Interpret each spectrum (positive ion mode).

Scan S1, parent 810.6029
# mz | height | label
810.6033 | 100.0 | precursor
184.0742 | 46.1 | C5H15NO4P+
808.0370 | 6.7 | 
125.0004 | 4.1 | C2H6O4P+
184.8562 | 2.5 | 
524.3721 | 2.0 | C26H55NO7P+
86.0982 | 1.6 | 
526.3309 | 1.0 | 
Annotation: PC 38:4, C46H84NO8P, [M+H]+; phosphatidylcholine by its class-specific fragments. It comes off at 404 s.

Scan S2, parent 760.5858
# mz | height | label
760.5865 | 100.0 | precursor
184.0739 | 59.1 | C5H15NO4P+
758.1827 | 8.1 | 
125.0004 | 5.1 | C2H6O4P+
184.8556 | 4.0 | 
86.0985 | 2.1 | 
496.3403 | 2.1 | 
184.9690 | 1.4 | 
184.7741 | 1.2 | 
Annotation: phosphatidylcholine; PC 34:1; C42H82NO8P; [M+H]+. Only the total of carbons and double bonds is known. It comes off at 394 s.

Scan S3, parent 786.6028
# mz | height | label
786.6017 | 100.0 | precursor
184.0735 | 42.3 | C5H15NO4P+
784.1078 | 8.1 | 
125.0001 | 4.9 | C2H6O4P+
184.8560 | 4.1 | 
524.3713 | 3.0 | C26H55NO7P+
185.0722 | 2.6 | 
184.9658 | 2.4 | 
86.0985 | 1.8 | 
185.1699 | 1.4 | 
502.3293 | 1.2 | 
603.5353 | 1.2 | 
166.0627 | 1.0 | 
506.3614 | 1.0 | 
Annotation: Lipid: PC 36:2 (C44H84NO8P, [M+H]+). It comes off at 403 s.

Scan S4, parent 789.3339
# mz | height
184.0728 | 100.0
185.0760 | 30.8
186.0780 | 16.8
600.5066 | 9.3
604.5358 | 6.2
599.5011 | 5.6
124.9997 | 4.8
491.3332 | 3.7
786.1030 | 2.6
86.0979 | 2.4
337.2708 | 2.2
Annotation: Not annotated. It comes off at 406 s.

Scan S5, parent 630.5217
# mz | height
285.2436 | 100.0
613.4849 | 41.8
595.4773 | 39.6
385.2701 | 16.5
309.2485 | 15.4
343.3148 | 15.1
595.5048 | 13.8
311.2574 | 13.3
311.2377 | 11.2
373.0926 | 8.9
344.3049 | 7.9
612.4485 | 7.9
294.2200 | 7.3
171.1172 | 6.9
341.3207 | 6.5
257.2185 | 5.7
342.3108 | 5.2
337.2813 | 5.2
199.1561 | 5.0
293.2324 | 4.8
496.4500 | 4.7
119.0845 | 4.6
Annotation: Unassigned. It comes off at 408 s.

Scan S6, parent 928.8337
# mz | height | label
928.8306 | 100.0 | precursor
631.5641 | 22.1 | C41H75O4+
629.5480 | 20.9 | C41H73O4+
607.5637 | 20.5 | C39H75O4+
605.5466 | 16.2 | 
627.5326 | 15.6 | C41H71O4+
601.5175 | 13.7 | C39H69O4+
603.5305 | 13.6 | 
911.8020 | 11.2 | 
599.5012 | 4.9 | C39H67O4+
655.5651 | 4.2 | C43H75O4+
579.5339 | 4.0 | C37H71O4+
577.5156 | 3.8 | 
341.3043 | 2.7 | C21H41O3+
287.2354 | 1.8 | 
265.2523 | 1.7 | C18H33O+
575.5026 | 1.6 | C37H67O4+
339.2885 | 1.3 | C21H39O3+
893.7897 | 1.2 | 
203.1803 | 1.1 | C15H23+
269.2265 | 1.1 | C20H29+
267.2674 | 1.0 | C18H35O+
Annotation: Level 3: TG 56:4 | C59H106O6 | [M+NH4]+. It comes off at 654 s.

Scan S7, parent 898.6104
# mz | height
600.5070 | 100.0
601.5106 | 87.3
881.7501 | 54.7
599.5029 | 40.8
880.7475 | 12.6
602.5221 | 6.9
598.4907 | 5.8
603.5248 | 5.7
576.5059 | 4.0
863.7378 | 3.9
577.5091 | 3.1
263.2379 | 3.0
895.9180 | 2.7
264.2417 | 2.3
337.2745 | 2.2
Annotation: No annotation. It comes off at 601 s.

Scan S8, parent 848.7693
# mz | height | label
848.7701 | 100.0 | precursor
575.5037 | 83.8 | C37H67O4+
551.5043 | 34.8 | C35H67O4+
549.4889 | 25.1 | C35H65O4+
577.5185 | 12.7 | C37H69O4+
603.5341 | 10.0 | C39H71O4+
547.4724 | 2.5 | 
831.7388 | 1.9 | 
Annotation: [M+NH4]+ of TG 50:2, C53H98O6 (rule-based lipid annotation). It comes off at 663 s.

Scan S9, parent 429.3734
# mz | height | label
429.3730 | 100.0 | precursor
165.0905 | 80.4 | C10H13O2+
163.1108 | 17.3 | 
205.1210 | 12.6 | 
191.1060 | 11.8 | C12H15O2+
177.0900 | 10.6 | 
149.0954 | 8.9 | C10H13O+
219.1373 | 8.1 | C14H19O2+
401.3405 | 6.6 | C27H45O2+
411.3611 | 6.1 | C29H47O+
175.1104 | 5.6 | 
233.1527 | 5.1 | C15H21O2+
137.0954 | 4.6 | C9H13O+
201.1264 | 3.5 | 
303.2309 | 3.5 | C20H31O2+
289.2145 | 3.2 | 
187.1111 | 3.1 | 
373.3094 | 2.9 | 
275.1997 | 2.7 | 
247.1678 | 2.7 | 
261.1841 | 2.7 | 
215.1409 | 2.6 | 
Annotation: The ion is C29H49O2+. It comes off at 365 s.

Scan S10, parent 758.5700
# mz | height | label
758.5706 | 100.0 | precursor
184.0728 | 58.7 | C5H15NO4P+
756.1675 | 8.9 | 
124.9995 | 5.7 | C2H6O4P+
184.8553 | 5.2 | 
496.3398 | 2.8 | C24H51NO7P+
86.0979 | 2.4 | 
185.0727 | 2.0 | 
184.9665 | 1.7 | 
502.3288 | 1.4 | 
575.5045 | 1.4 | 
Annotation: [M+H]+ of PC 34:2, C42H80NO8P (rule-based lipid annotation). Only the total of carbons and double bonds is known. It comes off at 366 s.

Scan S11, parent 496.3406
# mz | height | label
496.3405 | 100.0 | precursor
184.0734 | 32.4 | C5H15NO4P+
478.3290 | 10.4 | C24H49NO6P+
104.1082 | 7.3 | 
125.0002 | 1.8 | C2H6O4P+
313.2742 | 1.8 | C19H37O3+
86.0981 | 1.3 | 
494.7750 | 1.1 | 
258.1102 | 0.7 | 
419.2567 | 0.7 | 
Annotation: [M+H]+ of LPC 16:0, C24H50NO7P (rule-based lipid annotation). The spectrum gives chain length, not branching or attachment site. It comes off at 99 s.

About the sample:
Organism listed for the study: Homo sapiens/Rattus norvegicus
Study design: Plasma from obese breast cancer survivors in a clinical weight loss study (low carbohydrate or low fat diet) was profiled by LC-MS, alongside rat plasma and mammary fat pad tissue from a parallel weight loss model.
Method: QTOF positive mode
Data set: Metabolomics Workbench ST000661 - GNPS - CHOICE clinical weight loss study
